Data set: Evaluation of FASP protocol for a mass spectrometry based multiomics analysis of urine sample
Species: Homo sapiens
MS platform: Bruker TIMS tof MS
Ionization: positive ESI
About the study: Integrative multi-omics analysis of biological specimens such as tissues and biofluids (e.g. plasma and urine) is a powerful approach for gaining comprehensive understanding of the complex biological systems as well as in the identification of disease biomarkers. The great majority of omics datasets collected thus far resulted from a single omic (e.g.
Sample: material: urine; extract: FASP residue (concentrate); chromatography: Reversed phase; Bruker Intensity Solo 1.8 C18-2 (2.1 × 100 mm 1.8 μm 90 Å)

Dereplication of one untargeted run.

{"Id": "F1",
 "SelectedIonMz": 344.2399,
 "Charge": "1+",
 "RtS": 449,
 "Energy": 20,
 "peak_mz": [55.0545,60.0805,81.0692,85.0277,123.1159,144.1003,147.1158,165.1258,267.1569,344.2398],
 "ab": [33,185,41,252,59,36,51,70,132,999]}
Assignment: Level 3: CAR 11:1;O | C18H33NO5 | [M+H]+.

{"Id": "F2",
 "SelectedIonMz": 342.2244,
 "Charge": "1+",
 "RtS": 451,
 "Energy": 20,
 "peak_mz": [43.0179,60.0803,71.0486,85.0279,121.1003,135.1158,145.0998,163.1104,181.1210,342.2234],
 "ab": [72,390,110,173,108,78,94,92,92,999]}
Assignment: Fragments: 85.0279 C4H5O2+, 60.0803 C3H10N+. acylcarnitine; CAR 11:2;O; C18H31NO5; [M+H]+.

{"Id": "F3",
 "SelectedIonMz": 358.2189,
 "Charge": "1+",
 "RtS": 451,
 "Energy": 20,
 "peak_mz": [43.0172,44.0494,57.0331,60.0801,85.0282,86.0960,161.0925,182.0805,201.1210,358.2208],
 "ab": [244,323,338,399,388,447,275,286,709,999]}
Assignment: acylcarnitine; CAR 11:2;O2; C18H31NO6; [M+H]+.

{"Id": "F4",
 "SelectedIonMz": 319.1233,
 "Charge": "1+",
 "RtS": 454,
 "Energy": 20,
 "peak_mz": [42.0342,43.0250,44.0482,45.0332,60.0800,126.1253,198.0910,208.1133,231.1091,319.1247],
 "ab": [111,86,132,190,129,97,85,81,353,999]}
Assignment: Ion C14H20N2NaO5+, likely [M+Na]+ of C14H20N2O5; structure open. Class: Carboxylic acids and derivatives. Another ion of the same compound would help confirm this. Confidence 0.92.

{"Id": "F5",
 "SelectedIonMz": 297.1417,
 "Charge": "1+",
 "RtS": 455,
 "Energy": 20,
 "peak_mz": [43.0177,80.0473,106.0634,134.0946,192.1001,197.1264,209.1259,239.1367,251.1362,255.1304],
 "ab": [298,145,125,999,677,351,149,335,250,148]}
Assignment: Fragment formulas: 192.1001 C11H14NO2+, 134.0946 C9H12N+. Ion C14H21N2O5+, likely [M+H]+ of C14H20N2O5; structure open. Class: Carboxylic acids and derivatives. Confidence 0.94.

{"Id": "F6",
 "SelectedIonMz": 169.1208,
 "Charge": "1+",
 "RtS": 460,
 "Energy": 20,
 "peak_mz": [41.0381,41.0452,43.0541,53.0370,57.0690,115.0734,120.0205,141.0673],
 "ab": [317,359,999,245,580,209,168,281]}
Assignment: Fragment formulas: 57.0690 C4H9+, 43.0541 C3H7+, 41.0381 C3H5+. Composition C10H17O2+; not identified further. Confidence 0.93.

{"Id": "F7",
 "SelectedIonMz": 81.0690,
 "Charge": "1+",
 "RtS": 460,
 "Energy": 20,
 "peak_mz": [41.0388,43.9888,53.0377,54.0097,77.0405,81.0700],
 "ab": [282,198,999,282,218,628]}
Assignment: Composition C6H9+; not identified further. Confidence 0.91.

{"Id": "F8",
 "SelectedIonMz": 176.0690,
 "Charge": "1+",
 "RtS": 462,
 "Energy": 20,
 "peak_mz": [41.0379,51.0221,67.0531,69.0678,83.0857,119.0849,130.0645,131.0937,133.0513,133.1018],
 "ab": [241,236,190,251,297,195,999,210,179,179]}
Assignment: Main product ions: 130.0645 C9H8N+, 67.0531 C5H7+, 51.0221 C4H3+, 41.0379 C3H5+. Composition C10H10NO2+; not identified further. Confidence 0.94.
Structure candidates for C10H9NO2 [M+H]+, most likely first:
  Indole-3-acetic acid, O=C(O)Cc1c[nH]c2ccccc12, p=0.21
  5-Hydroxyindoleacetaldehyde, O=CCc1c[nH]c2ccc(O)cc12, p=0.07
  1H-indol-7-ylmethyl formate, O=COCc1cccc2cc[nH]c12, p=0.04
  other, p=0.68

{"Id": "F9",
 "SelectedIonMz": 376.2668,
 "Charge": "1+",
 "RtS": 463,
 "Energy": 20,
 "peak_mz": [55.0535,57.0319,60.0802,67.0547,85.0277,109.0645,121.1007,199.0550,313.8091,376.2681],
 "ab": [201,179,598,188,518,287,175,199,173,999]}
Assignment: CAR 12:0;O2, C19H37NO6, [M+H]+; acylcarnitine by its class-specific fragments.

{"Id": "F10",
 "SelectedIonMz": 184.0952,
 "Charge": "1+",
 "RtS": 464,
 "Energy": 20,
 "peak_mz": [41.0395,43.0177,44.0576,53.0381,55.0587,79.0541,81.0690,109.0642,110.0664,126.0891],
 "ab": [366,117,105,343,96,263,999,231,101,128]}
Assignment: Assigned ions: 109.0642 C7H9O+, 81.0690 C6H9+, 79.0541 C6H7+, 53.0381 C4H5+, 43.0177 C2H3O+. Composition C9H14NO3+; not identified further. Confidence 0.93.

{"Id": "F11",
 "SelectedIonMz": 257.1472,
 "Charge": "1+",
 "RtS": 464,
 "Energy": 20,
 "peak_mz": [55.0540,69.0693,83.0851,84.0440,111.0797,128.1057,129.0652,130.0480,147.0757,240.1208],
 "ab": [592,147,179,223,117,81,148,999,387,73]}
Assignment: Fragments: 130.0480 C5H8NO3+, 55.0540 C4H7+. Ion C12H21N2O4+, likely [M+H]+ of C12H20N2O4; structure open. Class: Carboxylic acids and derivatives. Confidence 0.73.
Structure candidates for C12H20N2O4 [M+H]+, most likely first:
  N(2)-[(2E)-3-methylhex-2-enoyl]-glutamine, CCCC(C)=CC(=O)NC(CCC(N)=O)C(=O)O, p=0.17
  5-amino-2-(hept-2-enoylamino)-5-oxopentanoic acid, CCCCC=CC(=O)NC(CCC(N)=O)C(=O)O (in silico), p=0.06
  other, p=0.77

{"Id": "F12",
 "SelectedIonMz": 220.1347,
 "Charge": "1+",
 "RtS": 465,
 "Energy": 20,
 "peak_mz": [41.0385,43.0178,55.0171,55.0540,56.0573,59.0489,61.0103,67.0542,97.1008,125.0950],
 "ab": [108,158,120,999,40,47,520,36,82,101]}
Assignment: Tentative composition C10H22NO2S+. Confidence 0.69.

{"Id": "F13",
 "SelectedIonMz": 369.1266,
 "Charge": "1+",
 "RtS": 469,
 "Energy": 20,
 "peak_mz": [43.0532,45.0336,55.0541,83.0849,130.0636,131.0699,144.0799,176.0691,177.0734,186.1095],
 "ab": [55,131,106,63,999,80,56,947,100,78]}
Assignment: Ion C16H21N2O8+, likely [M+NH4]+ of C16H17NO8; structure open. Confidence 0.92.
Structure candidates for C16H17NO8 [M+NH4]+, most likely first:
  O=C(O)Cc1cn(C2OC(C(=O)O)C(O)C(O)C2O)c2ccccc12 (in silico), p=0.13
  Indolylacetylglucuronide, O=C(Cc1c[nH]c2ccccc12)OC1OC(C(=O)O)C(O)C(O)C1O, p=0.05
  other, p=0.82

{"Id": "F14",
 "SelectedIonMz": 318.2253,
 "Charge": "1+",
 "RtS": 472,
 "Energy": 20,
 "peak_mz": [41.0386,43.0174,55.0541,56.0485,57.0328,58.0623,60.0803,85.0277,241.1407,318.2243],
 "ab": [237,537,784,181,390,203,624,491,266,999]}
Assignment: CAR 9:0;O, C16H31NO5, [M+H]+; acylcarnitine by its class-specific fragments. The places of the oxygens and of any double bond are not determined.

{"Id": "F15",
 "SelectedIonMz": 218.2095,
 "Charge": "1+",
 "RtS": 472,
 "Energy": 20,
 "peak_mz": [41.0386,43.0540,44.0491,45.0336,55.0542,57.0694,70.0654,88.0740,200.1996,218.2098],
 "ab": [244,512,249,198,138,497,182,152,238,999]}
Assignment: Composition C12H28NO2+; not identified further. Class: Organonitrogen compounds. Confidence 1.00.

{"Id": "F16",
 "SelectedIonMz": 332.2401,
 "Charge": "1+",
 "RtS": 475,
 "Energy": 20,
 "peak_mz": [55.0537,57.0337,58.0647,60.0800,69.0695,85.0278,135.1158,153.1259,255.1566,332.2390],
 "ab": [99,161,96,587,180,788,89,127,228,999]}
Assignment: Peaks explained: 255.1566 C14H23O4+, 153.1259 C10H17O+, 85.0278 C4H5O2+, 69.0695 C5H9+, 60.0800 C3H10N+, 57.0337 C3H5O+. acylcarnitine; CAR 10:0;O; C17H33NO5; [M+H]+.

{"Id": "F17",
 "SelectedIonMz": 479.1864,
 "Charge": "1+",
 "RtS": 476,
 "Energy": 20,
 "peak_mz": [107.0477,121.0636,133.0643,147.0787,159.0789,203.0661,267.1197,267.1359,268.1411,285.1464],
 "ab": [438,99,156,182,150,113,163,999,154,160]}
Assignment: Ion C24H31O10+, likely [M+H]+ of C24H30O10; structure open. Class: Lignan glycosides. Confidence 0.92.
Structure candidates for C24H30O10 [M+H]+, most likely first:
  Enterodiol glucuronide, O=C(O)C1OC(Oc2cccc(CC(CO)C(CO)Cc3cccc(O)c3)c2)C(O)C(O)C1O, p=0.11
  other, p=0.89

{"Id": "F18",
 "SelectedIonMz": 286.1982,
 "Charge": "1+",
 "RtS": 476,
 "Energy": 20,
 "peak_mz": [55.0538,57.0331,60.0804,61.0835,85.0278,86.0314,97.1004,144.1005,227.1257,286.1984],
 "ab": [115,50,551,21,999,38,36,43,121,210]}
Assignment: Lipid: CAR 8:1 (C15H27NO4, [M+H]+).

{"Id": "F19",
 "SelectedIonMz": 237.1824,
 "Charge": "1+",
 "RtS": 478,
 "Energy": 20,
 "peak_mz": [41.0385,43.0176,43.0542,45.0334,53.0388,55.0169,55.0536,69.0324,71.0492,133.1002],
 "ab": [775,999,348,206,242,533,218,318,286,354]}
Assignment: Ion C15H25O2+, likely [M+H]+ of C15H24O2; structure open. Confidence 0.92.

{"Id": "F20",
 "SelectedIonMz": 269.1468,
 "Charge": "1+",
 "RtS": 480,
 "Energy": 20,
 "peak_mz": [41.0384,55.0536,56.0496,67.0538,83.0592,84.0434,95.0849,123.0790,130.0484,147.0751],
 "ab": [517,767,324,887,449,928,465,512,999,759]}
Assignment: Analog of FA 10:3 amide of glutamine; mass difference -26.0157, -C2H2. (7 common, 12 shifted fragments) Ion C13H21N2O4+, neutral C13H20N2O4. The link is tentative.
